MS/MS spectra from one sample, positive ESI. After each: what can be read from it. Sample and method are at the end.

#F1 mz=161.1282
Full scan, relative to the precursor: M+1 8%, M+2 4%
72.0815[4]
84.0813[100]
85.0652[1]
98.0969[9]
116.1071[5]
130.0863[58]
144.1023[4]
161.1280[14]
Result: Neutral formula C7H16N2O2 ([M+H]+); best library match N-Methyllysine, SMILES CNCCCCC(N)C(=O)O. No standard was run, so an isomer is possible. Compound class: Organic acids and derivatives > Carboxylic acids and derivatives. RT 749 s. Energy setting: 35.

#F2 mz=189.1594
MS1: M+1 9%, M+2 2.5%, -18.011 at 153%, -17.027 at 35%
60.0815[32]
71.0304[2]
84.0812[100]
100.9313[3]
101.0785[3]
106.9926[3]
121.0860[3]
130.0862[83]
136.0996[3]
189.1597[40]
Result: Composition C9H21N2O2+; not identified further. Likely class: Carboxylic acids and derivatives. RT 692 s. Energy setting: 35.

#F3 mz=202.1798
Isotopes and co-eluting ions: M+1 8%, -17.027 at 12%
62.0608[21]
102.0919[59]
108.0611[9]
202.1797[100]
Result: Composition C11H24NO2+; not identified further. RT 746 s. Energy setting: 35.
Possible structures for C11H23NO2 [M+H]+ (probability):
  4-Hydroxy-1-(2-hydroxyethyl)-2,2,6,6-tetramethylpiperidine, CC1(C)CC(O)CC(C)(C)N1CCO (0.46)
  none of these (0.54)

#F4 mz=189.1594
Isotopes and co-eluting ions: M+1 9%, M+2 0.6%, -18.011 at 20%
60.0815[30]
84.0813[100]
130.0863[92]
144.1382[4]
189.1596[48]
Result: Composition C9H21N2O2+; not identified further. Likely class: Carboxylic acids and derivatives. RT 716 s. Energy setting: 35.

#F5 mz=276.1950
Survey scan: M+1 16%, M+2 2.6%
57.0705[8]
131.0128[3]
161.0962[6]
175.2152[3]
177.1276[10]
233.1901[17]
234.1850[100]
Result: Composition C17H26NO2+; not identified further. RT 655 s. Energy setting: 35.
Possible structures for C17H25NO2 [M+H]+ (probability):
  CC(C)(C)c1cc(C2CC(=O)N2)cc(C(C)(C)C)c1O (in silico) (0.10)
  3-(3,5-ditert-butyl-2-hydroxyphenyl)prop-2-enamide, CC(C)(C)c1cc(C=CC(N)=O)c(O)c(C(C)(C)C)c1 (0.03)
  none of these (0.87)

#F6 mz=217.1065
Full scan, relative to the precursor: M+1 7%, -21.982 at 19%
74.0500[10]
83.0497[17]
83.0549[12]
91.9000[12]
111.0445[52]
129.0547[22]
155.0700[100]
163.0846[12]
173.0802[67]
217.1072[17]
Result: Tentative composition C10H17O5+. RT 668 s. Energy setting: 35.

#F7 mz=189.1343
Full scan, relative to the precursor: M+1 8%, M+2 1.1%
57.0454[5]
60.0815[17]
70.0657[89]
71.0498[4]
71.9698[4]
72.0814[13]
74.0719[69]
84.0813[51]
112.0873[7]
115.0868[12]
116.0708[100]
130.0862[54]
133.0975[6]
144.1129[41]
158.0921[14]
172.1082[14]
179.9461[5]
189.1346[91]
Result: [M+H]+ of C7H16N4O2. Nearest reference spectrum Targinine, CNC(=N)NCCCC(N)C(=O)O; the fit is partial, so an isomer is as likely. Belongs to Organic acids and derivatives > Carboxylic acids and derivatives. RT 736 s. Energy setting: 35.

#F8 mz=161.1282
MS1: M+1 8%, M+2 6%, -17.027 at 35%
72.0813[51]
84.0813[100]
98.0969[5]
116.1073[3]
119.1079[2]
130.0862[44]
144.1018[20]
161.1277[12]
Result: Tentative: N-Methyllysine (C7H16N2O2, [M+H]+), CNCCCCC(N)C(=O)O, or a close isomer. (Carboxylic acids and derivatives). RT 726 s. Energy setting: 35.

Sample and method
Species: Mus musculus
Instrument: Thermo Q Exactive Orbitrap
Preparation in this study: Tissue homogenized in cold 80% methanol, dried, reconstituted in 50% acetonitrile; HILIC (ZIC-pHILIC) on Vanquish UHPLC with Q Exactive, polarity switching, 13C-glucose tracing.
Study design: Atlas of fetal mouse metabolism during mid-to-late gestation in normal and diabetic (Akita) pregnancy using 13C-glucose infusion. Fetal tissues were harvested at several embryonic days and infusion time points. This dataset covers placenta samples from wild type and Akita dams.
Sample: genotype: wild type; material: placenta; method: HILIC, polarity switching, 13C-glucose tracing; chromatography: HILIC; SeQuant ZIC-HILIC (150 x 2.1mm,5um)
Project: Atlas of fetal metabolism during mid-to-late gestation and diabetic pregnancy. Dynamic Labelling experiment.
